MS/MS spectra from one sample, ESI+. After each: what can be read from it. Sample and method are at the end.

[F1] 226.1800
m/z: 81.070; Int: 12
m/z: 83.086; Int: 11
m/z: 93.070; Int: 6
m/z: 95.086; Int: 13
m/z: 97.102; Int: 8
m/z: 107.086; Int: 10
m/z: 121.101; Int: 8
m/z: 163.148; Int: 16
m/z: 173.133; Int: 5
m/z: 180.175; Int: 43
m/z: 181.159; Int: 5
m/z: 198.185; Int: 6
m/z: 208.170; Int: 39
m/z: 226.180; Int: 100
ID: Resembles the [M+H-H2O]+ spectrum of Brassylic acid (O=C(O)CCCCCCCCCCCC(=O)O, m/z 227.1642); the precursor differs by +HN -O. That gives C13H24NO2+. Treat the relationship as a lead only. tR 7.4 min.
Annotated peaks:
81.070 C6H9+
83.086 C6H11+
93.070 C7H9+
95.086 C7H11+
97.102 C7H13+
107.086 C8H11+
121.101 C9H13+
163.148 C12H19+
173.133 C13H17+
180.175 C12H22N+
181.159 C12H21O+
208.170 C13H22NO+
226.180 C13H24NO2+ (precursor)

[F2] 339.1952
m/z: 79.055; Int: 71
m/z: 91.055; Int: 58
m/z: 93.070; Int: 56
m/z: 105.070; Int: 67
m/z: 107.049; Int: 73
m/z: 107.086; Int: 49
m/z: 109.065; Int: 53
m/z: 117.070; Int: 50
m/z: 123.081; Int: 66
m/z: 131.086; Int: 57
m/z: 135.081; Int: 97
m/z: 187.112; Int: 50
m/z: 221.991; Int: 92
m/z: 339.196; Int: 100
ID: Composition C22H27O3+; not identified further. Estimated probability 1.00. tR 7.4 min.
Annotated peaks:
79.055 C6H7+
91.055 C7H7+
93.070 C7H9+
105.070 C8H9+
107.049 C7H7O+
107.086 C8H11+
109.065 C7H9O+
117.070 C9H9+
123.081 C8H11O+
131.086 C10H11+
135.081 C9H11O+
187.112 C13H15O+
339.196 C22H27O3+ (precursor)

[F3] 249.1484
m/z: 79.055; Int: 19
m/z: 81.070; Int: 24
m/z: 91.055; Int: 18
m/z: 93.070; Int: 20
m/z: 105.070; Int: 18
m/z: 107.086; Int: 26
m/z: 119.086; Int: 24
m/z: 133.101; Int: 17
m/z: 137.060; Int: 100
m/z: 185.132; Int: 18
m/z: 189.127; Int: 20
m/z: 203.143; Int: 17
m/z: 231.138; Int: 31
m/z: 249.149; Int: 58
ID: Composition C15H21O3+; not identified further. Estimated probability 1.00. tR 7.3 min.
Annotated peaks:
79.055 C6H7+
81.070 C6H9+
91.055 C7H7+
93.070 C7H9+
105.070 C8H9+
107.086 C8H11+
119.086 C9H11+
133.101 C10H13+
137.060 C8H9O2+
185.132 C14H17+
189.127 C13H17O+
203.143 C14H19O+
231.138 C15H19O2+
249.149 C15H21O3+ (precursor)

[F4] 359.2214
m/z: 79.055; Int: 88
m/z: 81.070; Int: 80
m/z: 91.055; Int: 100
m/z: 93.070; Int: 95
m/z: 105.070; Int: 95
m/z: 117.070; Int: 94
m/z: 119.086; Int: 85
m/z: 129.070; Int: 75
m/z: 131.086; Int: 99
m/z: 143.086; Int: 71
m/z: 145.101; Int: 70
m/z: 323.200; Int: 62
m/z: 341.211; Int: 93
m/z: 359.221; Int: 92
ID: C22H31O4+; most likely C22H30O4 as [M+H]+. No structure assigned. Estimated probability 0.96. tR 7.2 min.
Annotated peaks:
79.055 C6H7+
81.070 C6H9+
91.055 C7H7+
93.070 C7H9+
105.070 C8H9+
117.070 C9H9+
119.086 C9H11+
129.070 C10H9+
131.086 C10H11+
143.086 C11H11+
145.101 C11H13+
323.200 C22H27O2+
341.211 C22H29O3+
359.221 C22H31O4+ (precursor)
Chance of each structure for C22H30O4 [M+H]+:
Canrenoic acid, CC12CCC(=O)C=C1C=CC1C2CCC2(C)C1CCC2(O)CCC(=O)O: 0.24
13-epi-13-J4-NeuroP, CCC1C(=O)C=CC1C=CC(O)CC=CCC=CCC=CCCC(=O)O: 0.04
other: 0.72

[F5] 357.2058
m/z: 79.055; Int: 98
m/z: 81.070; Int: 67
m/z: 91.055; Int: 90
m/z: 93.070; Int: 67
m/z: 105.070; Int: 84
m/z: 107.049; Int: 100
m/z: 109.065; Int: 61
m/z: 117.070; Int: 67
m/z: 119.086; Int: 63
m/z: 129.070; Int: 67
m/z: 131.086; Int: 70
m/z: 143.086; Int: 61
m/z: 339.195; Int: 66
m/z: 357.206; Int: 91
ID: Composition C22H29O4+; not identified further. Estimated probability 0.94. tR 7.4 min.
Annotated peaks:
79.055 C6H7+
81.070 C6H9+
91.055 C7H7+
93.070 C7H9+
105.070 C8H9+
107.049 C7H7O+
109.065 C7H9O+
117.070 C9H9+
119.086 C9H11+
129.070 C10H9+
131.086 C10H11+
143.086 C11H11+
339.195 C22H27O3+
357.206 C22H29O4+ (precursor)

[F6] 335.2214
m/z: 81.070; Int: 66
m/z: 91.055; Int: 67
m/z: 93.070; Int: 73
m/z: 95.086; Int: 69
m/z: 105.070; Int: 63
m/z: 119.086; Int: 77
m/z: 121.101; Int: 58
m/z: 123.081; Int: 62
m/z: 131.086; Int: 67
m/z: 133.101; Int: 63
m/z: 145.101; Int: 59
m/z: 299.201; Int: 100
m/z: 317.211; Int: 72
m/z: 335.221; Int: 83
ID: Composition C20H31O4+; not identified further. Estimated probability 1.00. tR 7.4 min.
Annotated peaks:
81.070 C6H9+
91.055 C7H7+
93.070 C7H9+
95.086 C7H11+
105.070 C8H9+
119.086 C9H11+
121.101 C9H13+
123.081 C8H11O+
131.086 C10H11+
133.101 C10H13+
145.101 C11H13+
299.201 C20H27O2+
317.211 C20H29O3+
335.221 C20H31O4+ (precursor)

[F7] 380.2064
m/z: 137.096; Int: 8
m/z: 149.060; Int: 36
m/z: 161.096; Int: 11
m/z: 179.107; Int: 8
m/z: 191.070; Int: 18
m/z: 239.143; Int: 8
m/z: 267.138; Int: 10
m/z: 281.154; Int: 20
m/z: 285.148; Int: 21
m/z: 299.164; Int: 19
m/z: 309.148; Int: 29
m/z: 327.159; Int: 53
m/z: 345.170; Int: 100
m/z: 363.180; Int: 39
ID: C20H30NO6+; most likely C20H26O6 as [M+NH4]+. No structure assigned. Estimated probability 0.99. tR 7.5 min.
Annotated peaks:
137.096 C9H13O+
149.060 C9H9O2+
161.096 C11H13O+
179.107 C11H15O2+
191.070 C11H11O3+
239.143 C17H19O+
267.138 C18H19O2+
281.154 C19H21O2+
285.148 C18H21O3+
299.164 C19H23O3+
309.148 C20H21O3+
327.159 C20H23O4+
345.170 C20H25O5+
363.180 C20H27O6+

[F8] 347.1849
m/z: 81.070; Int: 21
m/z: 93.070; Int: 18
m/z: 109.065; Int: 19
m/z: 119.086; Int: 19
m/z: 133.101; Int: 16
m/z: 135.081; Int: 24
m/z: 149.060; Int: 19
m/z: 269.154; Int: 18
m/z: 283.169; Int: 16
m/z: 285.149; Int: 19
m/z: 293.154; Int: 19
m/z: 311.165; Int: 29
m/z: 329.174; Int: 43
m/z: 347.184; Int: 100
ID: Composition C20H27O5+; not identified further. Estimated probability 1.00. tR 7.1 min.
Annotated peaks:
81.070 C6H9+
93.070 C7H9+
109.065 C7H9O+
119.086 C9H11+
133.101 C10H13+
135.081 C9H11O+
149.060 C9H9O2+
269.154 C18H21O2+
283.169 C19H23O2+
285.149 C18H21O3+
293.154 C20H21O2+
311.165 C20H23O3+
329.174 C20H25O4+
347.184 C20H27O5+ (precursor)

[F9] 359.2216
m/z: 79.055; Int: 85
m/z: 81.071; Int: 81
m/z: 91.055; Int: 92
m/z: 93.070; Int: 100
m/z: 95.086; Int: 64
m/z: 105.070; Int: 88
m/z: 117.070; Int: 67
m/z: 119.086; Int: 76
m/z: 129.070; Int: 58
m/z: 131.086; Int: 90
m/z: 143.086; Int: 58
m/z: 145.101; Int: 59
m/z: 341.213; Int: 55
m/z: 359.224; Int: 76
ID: C22H31O4+; most likely C22H30O4 as [M+H]+. No structure assigned. Estimated probability 0.96. tR 7.5 min.
Annotated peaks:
79.055 C6H7+
81.071 C6H9+
91.055 C7H7+
93.070 C7H9+
95.086 C7H11+
105.070 C8H9+
117.070 C9H9+
119.086 C9H11+
129.070 C10H9+
131.086 C10H11+
143.086 C11H11+
145.101 C11H13+
341.213 C22H29O3+
359.224 C22H31O4+ (precursor)
Chance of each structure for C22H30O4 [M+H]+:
Canrenoic acid, CC12CCC(=O)C=C1C=CC1C2CCC2(C)C1CCC2(O)CCC(=O)O: 0.24
13-epi-13-J4-NeuroP, CCC1C(=O)C=CC1C=CC(O)CC=CCC=CCC=CCCC(=O)O: 0.04
other: 0.72

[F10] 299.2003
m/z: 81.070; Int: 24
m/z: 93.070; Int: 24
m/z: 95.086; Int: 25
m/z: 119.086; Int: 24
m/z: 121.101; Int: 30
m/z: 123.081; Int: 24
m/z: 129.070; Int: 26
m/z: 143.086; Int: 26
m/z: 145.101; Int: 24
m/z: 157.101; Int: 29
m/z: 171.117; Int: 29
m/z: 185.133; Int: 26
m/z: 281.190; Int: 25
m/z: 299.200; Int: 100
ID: Composition C20H27O2+; not identified further. Estimated probability 1.00. tR 7.4 min.
Annotated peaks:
81.070 C6H9+
93.070 C7H9+
95.086 C7H11+
119.086 C9H11+
121.101 C9H13+
123.081 C8H11O+
129.070 C10H9+
143.086 C11H11+
145.101 C11H13+
157.101 C12H13+
171.117 C13H15+
185.133 C14H17+
281.190 C20H25O+
299.200 C20H27O2+ (precursor)

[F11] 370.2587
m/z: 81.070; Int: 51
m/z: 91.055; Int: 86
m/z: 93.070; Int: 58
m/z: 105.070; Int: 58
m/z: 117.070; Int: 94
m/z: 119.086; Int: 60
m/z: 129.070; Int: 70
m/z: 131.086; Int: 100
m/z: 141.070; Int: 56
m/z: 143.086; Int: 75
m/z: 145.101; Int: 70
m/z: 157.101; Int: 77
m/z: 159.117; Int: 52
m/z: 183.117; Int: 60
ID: Composition C20H36NO5+; not identified further. Estimated probability 1.00. tR 7.5 min.
Annotated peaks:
81.070 C6H9+
91.055 C7H7+
93.070 C7H9+
105.070 C8H9+
117.070 C9H9+
119.086 C9H11+
129.070 C10H9+
131.086 C10H11+
141.070 C11H9+
143.086 C11H11+
145.101 C11H13+
157.101 C12H13+
159.117 C12H15+
183.117 C14H15+

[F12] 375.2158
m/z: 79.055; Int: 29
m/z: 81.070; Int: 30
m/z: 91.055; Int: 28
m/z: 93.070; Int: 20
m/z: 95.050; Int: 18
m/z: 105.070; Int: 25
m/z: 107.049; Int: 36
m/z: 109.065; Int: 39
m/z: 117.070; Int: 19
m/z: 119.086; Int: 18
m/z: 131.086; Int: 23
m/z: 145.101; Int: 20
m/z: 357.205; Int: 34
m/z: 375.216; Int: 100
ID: Composition C22H31O5+; not identified further. Estimated probability 1.00. tR 7.2 min.
Annotated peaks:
79.055 C6H7+
81.070 C6H9+
91.055 C7H7+
93.070 C7H9+
95.050 C6H7O+
105.070 C8H9+
107.049 C7H7O+
109.065 C7H9O+
117.070 C9H9+
119.086 C9H11+
131.086 C10H11+
145.101 C11H13+
375.216 C22H31O5+ (precursor)

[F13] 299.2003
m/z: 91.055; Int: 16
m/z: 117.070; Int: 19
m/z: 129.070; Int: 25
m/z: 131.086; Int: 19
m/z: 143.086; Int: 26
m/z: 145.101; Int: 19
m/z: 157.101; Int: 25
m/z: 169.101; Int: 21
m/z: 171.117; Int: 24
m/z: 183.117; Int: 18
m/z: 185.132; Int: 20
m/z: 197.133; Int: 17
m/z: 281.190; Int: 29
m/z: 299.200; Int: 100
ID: Composition C20H27O2+; not identified further. Estimated probability 1.00. tR 7.5 min.
Annotated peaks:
91.055 C7H7+
117.070 C9H9+
129.070 C10H9+
131.086 C10H11+
143.086 C11H11+
145.101 C11H13+
157.101 C12H13+
169.101 C13H13+
171.117 C13H15+
183.117 C14H15+
185.132 C14H17+
197.133 C15H17+
281.190 C20H25O+
299.200 C20H27O2+ (precursor)

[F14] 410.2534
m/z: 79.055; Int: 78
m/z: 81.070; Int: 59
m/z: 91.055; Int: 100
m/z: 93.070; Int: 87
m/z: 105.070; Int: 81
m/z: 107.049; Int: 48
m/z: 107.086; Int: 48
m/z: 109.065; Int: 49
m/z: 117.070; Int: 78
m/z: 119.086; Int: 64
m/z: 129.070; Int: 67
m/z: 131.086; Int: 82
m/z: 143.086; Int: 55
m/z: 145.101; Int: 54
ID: C22H36NO6+; most likely C22H32O6 as [M+NH4]+. No structure assigned. Estimated probability 0.98. tR 7.3 min.
Annotated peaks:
79.055 C6H7+
81.070 C6H9+
91.055 C7H7+
93.070 C7H9+
105.070 C8H9+
107.049 C7H7O+
107.086 C8H11+
109.065 C7H9O+
117.070 C9H9+
119.086 C9H11+
129.070 C10H9+
131.086 C10H11+
143.086 C11H11+
145.101 C11H13+
Chance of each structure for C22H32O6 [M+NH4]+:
10-hydroperoxy-h4-neuroprostane, CCC=CCC1C2CC(OO2)C1C=CC(CC=CCC=CCCC(=O)O)OO: 0.09
11-Hydroperoxy-H4-neuroprostane, CCC=CCC=CCC=CCC(C=CC1C2CC(OO2)C1CCC(=O)O)OO: 0.09
CCC=CCC=CCC(C=CC1C2CC(OO2)C1CC=CCCC(=O)O)OO: 0.04
CCC=CCC=CCC=CC=CC1CC(C(CC=CCCC(=O)O)OO)OO1: 0.03
other: 0.75

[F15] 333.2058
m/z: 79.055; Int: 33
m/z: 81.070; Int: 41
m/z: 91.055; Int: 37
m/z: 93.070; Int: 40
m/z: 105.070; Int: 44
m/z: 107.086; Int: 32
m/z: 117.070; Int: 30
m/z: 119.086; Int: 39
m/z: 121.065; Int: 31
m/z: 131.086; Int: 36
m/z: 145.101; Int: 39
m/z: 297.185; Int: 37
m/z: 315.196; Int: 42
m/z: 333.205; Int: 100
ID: Composition C20H29O4+; not identified further. Estimated probability 1.00. tR 7.2 min.
Annotated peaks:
79.055 C6H7+
81.070 C6H9+
91.055 C7H7+
93.070 C7H9+
105.070 C8H9+
107.086 C8H11+
117.070 C9H9+
119.086 C9H11+
121.065 C8H9O+
131.086 C10H11+
145.101 C11H13+
297.185 C20H25O2+
315.196 C20H27O3+
333.205 C20H29O4+ (precursor)

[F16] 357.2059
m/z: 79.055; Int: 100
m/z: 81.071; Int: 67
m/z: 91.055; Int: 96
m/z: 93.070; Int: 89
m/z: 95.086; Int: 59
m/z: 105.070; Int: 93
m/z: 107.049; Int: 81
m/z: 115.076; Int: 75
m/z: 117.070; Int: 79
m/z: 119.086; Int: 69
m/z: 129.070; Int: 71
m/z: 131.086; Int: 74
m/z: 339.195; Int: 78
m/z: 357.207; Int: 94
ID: Composition C22H29O4+; not identified further. Estimated probability 1.00. tR 7.5 min.
Annotated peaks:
79.055 C6H7+
81.071 C6H9+
91.055 C7H7+
93.070 C7H9+
95.086 C7H11+
105.070 C8H9+
107.049 C7H7O+
115.076 C6H11O2+
117.070 C9H9+
119.086 C9H11+
129.070 C10H9+
131.086 C10H11+
339.195 C22H27O3+
357.207 C22H29O4+ (precursor)

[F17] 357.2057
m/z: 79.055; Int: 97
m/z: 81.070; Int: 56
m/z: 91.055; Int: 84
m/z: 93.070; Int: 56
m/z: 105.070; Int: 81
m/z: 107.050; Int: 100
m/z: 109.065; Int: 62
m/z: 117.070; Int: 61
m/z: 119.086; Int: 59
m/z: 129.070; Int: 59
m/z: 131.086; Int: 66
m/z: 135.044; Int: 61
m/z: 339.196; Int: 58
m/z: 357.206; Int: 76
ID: Composition C22H29O4+; not identified further. Estimated probability 0.94. tR 7.3 min.
Annotated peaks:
79.055 C6H7+
81.070 C6H9+
91.055 C7H7+
93.070 C7H9+
105.070 C8H9+
107.050 C7H7O+
109.065 C7H9O+
117.070 C9H9+
119.086 C9H11+
129.070 C10H9+
131.086 C10H11+
135.044 C8H7O2+
339.196 C22H27O3+
357.206 C22H29O4+ (precursor)

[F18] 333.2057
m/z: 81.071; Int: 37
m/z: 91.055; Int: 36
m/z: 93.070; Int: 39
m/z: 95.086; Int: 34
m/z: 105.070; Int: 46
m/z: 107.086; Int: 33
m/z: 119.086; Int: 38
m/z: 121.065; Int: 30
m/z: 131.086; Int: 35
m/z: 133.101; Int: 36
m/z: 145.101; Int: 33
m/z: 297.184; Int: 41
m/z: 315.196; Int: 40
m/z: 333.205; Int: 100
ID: Composition C20H29O4+; not identified further. Estimated probability 1.00. tR 7.5 min.
Annotated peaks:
81.071 C6H9+
91.055 C7H7+
93.070 C7H9+
95.086 C7H11+
105.070 C8H9+
107.086 C8H11+
119.086 C9H11+
121.065 C8H9O+
131.086 C10H11+
133.101 C10H13+
145.101 C11H13+
297.184 C20H25O2+
315.196 C20H27O3+
333.205 C20H29O4+ (precursor)

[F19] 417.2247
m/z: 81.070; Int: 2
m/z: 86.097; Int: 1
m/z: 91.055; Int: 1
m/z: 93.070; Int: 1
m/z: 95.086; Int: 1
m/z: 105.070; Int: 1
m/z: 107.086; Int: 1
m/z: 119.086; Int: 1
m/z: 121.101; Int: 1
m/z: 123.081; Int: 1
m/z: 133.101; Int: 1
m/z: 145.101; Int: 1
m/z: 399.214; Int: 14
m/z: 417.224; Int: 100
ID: C22H34NaO6+; most likely C22H34O6 as [M+Na]+. No structure assigned. Estimated probability 0.99. tR 7.5 min.
Annotated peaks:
81.070 C6H9+
91.055 C7H7+
93.070 C7H9+
95.086 C7H11+
105.070 C8H9+
107.086 C8H11+
119.086 C9H11+
121.101 C9H13+
123.081 C8H11O+
133.101 C10H13+
145.101 C11H13+
399.214 C22H32NaO5+
417.224 C22H34NaO6+ (precursor)

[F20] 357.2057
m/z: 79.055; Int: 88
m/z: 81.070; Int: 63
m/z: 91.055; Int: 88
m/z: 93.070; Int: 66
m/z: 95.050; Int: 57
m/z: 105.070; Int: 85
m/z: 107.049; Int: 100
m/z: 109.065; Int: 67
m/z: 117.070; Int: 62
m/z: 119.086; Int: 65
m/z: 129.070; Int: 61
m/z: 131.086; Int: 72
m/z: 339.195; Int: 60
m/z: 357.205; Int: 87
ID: Composition C22H29O4+; not identified further. Estimated probability 1.00. tR 7.2 min.
Annotated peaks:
79.055 C6H7+
81.070 C6H9+
91.055 C7H7+
93.070 C7H9+
95.050 C6H7O+
105.070 C8H9+
107.049 C7H7O+
109.065 C7H9O+
117.070 C9H9+
119.086 C9H11+
129.070 C10H9+
131.086 C10H11+
339.195 C22H27O3+
357.205 C22H29O4+ (precursor)

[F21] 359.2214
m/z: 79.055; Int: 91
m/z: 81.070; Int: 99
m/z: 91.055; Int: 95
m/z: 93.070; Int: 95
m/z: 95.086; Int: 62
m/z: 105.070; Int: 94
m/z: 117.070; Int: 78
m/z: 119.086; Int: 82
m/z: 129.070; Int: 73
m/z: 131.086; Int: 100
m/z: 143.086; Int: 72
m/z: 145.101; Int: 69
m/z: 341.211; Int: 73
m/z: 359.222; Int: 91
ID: Composition C22H31O4+; not identified further. Estimated probability 1.00. tR 7.3 min.
Annotated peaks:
79.055 C6H7+
81.070 C6H9+
91.055 C7H7+
93.070 C7H9+
95.086 C7H11+
105.070 C8H9+
117.070 C9H9+
119.086 C9H11+
129.070 C10H9+
131.086 C10H11+
143.086 C11H11+
145.101 C11H13+
341.211 C22H29O3+
359.222 C22H31O4+ (precursor)

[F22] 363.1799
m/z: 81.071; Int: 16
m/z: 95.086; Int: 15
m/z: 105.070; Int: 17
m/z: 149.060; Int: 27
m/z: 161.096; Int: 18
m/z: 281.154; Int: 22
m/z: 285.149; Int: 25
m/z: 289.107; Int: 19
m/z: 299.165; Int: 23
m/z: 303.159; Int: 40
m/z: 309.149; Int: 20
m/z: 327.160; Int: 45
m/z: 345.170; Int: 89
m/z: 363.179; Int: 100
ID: Composition C20H27O6+; not identified further. Estimated probability 1.00. tR 7.5 min.
Annotated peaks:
81.071 C6H9+
95.086 C7H11+
105.070 C8H9+
149.060 C9H9O2+
161.096 C11H13O+
281.154 C19H21O2+
285.149 C18H21O3+
289.107 C16H17O5+
299.165 C19H23O3+
303.159 C18H23O4+
309.149 C20H21O3+
327.160 C20H23O4+
345.170 C20H25O5+
363.179 C20H27O6+ (precursor)

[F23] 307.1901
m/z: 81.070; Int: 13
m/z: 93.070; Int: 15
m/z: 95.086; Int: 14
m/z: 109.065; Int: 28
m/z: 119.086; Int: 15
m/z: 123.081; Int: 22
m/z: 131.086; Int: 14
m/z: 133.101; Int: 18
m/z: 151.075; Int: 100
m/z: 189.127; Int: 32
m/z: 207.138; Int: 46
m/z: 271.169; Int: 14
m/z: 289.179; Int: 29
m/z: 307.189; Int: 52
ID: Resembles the [M+H-H2O]+ spectrum of FA 18:4+1O (CCC=CCC1C(=O)C=CC1CCCCCCCC(=O)O, m/z 275.2006); the precursor differs by +O2. Ion formula C18H27O4+. Treat the relationship as a lead only. tR 7.2 min.
Annotated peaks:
81.070 C6H9+
93.070 C7H9+
95.086 C7H11+
109.065 C7H9O+
119.086 C9H11+
123.081 C8H11O+
131.086 C10H11+
133.101 C10H13+
151.075 C9H11O2+
207.138 C13H19O2+
271.169 C18H23O2+
289.179 C18H25O3+
307.189 C18H27O4+ (precursor)

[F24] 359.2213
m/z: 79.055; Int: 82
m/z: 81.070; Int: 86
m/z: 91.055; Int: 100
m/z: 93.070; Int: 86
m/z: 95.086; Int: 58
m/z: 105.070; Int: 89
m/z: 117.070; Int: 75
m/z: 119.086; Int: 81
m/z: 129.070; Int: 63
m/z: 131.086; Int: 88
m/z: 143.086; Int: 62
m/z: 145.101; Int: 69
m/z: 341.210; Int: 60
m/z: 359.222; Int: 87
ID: C22H31O4+; most likely C22H30O4 as [M+H]+. No structure assigned. Estimated probability 0.96. tR 7.4 min.
Annotated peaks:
79.055 C6H7+
81.070 C6H9+
91.055 C7H7+
93.070 C7H9+
95.086 C7H11+
105.070 C8H9+
117.070 C9H9+
119.086 C9H11+
129.070 C10H9+
131.086 C10H11+
143.086 C11H11+
145.101 C11H13+
359.222 C22H31O4+ (precursor)
Chance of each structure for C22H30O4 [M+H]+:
Canrenoic acid, CC12CCC(=O)C=C1C=CC1C2CCC2(C)C1CCC2(O)CCC(=O)O: 0.24
13-epi-13-J4-NeuroP, CCC1C(=O)C=CC1C=CC(O)CC=CCC=CCC=CCCC(=O)O: 0.04
other: 0.72

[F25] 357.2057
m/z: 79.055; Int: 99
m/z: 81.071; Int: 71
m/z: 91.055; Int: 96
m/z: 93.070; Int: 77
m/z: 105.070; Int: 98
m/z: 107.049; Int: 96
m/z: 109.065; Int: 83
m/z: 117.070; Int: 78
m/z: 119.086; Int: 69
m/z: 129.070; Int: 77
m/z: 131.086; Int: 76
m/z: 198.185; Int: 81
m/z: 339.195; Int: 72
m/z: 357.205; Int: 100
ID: Composition C22H29O4+; not identified further. Estimated probability 0.94. tR 7.1 min.
Annotated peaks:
79.055 C6H7+
81.071 C6H9+
91.055 C7H7+
93.070 C7H9+
105.070 C8H9+
107.049 C7H7O+
109.065 C7H9O+
117.070 C9H9+
119.086 C9H11+
129.070 C10H9+
131.086 C10H11+
339.195 C22H27O3+
357.205 C22H29O4+ (precursor)

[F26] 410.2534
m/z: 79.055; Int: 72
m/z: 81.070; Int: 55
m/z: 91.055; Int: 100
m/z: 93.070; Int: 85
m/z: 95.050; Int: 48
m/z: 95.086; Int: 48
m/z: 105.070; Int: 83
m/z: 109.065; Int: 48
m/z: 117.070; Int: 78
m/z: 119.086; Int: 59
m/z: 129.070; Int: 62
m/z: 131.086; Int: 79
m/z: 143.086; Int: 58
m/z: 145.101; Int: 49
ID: C22H36NO6+; most likely C22H32O6 as [M+NH4]+. No structure assigned. Estimated probability 0.98. tR 7.4 min.
Annotated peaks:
79.055 C6H7+
81.070 C6H9+
91.055 C7H7+
93.070 C7H9+
95.050 C6H7O+
95.086 C7H11+
105.070 C8H9+
109.065 C7H9O+
117.070 C9H9+
119.086 C9H11+
129.070 C10H9+
131.086 C10H11+
143.086 C11H11+
145.101 C11H13+
Chance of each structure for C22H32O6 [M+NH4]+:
10-hydroperoxy-h4-neuroprostane, CCC=CCC1C2CC(OO2)C1C=CC(CC=CCC=CCCC(=O)O)OO: 0.09
11-Hydroperoxy-H4-neuroprostane, CCC=CCC=CCC=CCC(C=CC1C2CC(OO2)C1CCC(=O)O)OO: 0.09
CCC=CCC=CCC(C=CC1C2CC(OO2)C1CC=CCCC(=O)O)OO: 0.04
CCC=CCC=CCC=CC=CC1CC(C(CC=CCCC(=O)O)OO)OO1: 0.03
other: 0.75

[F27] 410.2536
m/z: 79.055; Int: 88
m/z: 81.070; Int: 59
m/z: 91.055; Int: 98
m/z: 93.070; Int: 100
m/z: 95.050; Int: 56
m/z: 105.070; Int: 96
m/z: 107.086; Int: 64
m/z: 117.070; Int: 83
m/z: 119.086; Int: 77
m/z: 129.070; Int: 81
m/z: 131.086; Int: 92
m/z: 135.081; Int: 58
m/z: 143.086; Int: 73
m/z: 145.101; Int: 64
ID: C22H36NO6+; most likely C22H32O6 as [M+NH4]+. No structure assigned. Estimated probability 0.98. tR 7.2 min.
Annotated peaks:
79.055 C6H7+
81.070 C6H9+
91.055 C7H7+
93.070 C7H9+
95.050 C6H7O+
105.070 C8H9+
107.086 C8H11+
117.070 C9H9+
119.086 C9H11+
129.070 C10H9+
131.086 C10H11+
135.081 C9H11O+
143.086 C11H11+
145.101 C11H13+
Chance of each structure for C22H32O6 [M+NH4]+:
10-hydroperoxy-h4-neuroprostane, CCC=CCC1C2CC(OO2)C1C=CC(CC=CCC=CCCC(=O)O)OO: 0.09
11-Hydroperoxy-H4-neuroprostane, CCC=CCC=CCC=CCC(C=CC1C2CC(OO2)C1CCC(=O)O)OO: 0.09
CCC=CCC=CCC(C=CC1C2CC(OO2)C1CC=CCCC(=O)O)OO: 0.04
CCC=CCC=CCC=CC=CC1CC(C(CC=CCCC(=O)O)OO)OO1: 0.03
other: 0.75

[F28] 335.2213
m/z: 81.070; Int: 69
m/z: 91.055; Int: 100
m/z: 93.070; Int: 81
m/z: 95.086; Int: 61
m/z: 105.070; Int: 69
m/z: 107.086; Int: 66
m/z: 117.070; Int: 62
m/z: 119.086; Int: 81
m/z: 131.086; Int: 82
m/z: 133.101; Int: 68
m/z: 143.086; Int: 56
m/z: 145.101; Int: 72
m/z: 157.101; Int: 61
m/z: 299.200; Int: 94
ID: Composition C20H31O4+; not identified further. Estimated probability 0.99. tR 7.5 min.
Annotated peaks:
81.070 C6H9+
91.055 C7H7+
93.070 C7H9+
95.086 C7H11+
105.070 C8H9+
107.086 C8H11+
117.070 C9H9+
119.086 C9H11+
131.086 C10H11+
133.101 C10H13+
143.086 C11H11+
145.101 C11H13+
157.101 C12H13+
299.200 C20H27O2+

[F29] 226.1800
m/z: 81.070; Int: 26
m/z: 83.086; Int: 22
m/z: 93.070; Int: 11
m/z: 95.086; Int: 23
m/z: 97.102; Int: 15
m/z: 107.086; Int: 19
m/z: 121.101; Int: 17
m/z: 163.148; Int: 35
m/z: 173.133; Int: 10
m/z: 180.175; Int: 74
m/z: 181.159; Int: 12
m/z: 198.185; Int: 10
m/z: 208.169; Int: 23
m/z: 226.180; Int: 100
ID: Level 3: related to the [M+H-H2O]+ ion of Brassylic acid, O=C(O)CCCCCCCCCCCC(=O)O, with +HN -O (-0.9840 Da). That gives C13H24NO2+. Likely change: O replaced by NH (such as acid to amide). The link is tentative. tR 7.3 min.
Annotated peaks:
81.070 C6H9+
83.086 C6H11+
93.070 C7H9+
95.086 C7H11+
97.102 C7H13+
107.086 C8H11+
121.101 C9H13+
163.148 C12H19+
173.133 C13H17+
180.175 C12H22N+
181.159 C12H21O+
208.169 C13H22NO+
226.180 C13H24NO2+ (precursor)

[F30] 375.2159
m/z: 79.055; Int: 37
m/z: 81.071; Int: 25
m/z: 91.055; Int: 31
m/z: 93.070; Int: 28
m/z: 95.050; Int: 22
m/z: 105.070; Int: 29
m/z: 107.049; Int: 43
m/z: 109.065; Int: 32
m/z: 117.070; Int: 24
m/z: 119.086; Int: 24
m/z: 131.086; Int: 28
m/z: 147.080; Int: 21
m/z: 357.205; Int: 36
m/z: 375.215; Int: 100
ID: Composition C22H31O5+; not identified further. Estimated probability 1.00. tR 7.1 min.
Annotated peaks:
79.055 C6H7+
81.071 C6H9+
91.055 C7H7+
93.070 C7H9+
95.050 C6H7O+
105.070 C8H9+
107.049 C7H7O+
109.065 C7H9O+
117.070 C9H9+
119.086 C9H11+
131.086 C10H11+
147.080 C10H11O+
375.215 C22H31O5+ (precursor)

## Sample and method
Source given for the study: Lingulodinium
MS platform: Q Exactive
Study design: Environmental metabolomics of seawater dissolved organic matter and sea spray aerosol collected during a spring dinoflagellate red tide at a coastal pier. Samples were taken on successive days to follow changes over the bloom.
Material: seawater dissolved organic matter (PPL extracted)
Method: positive mode
Setting: coastal pier, red tide bloom
Dataset: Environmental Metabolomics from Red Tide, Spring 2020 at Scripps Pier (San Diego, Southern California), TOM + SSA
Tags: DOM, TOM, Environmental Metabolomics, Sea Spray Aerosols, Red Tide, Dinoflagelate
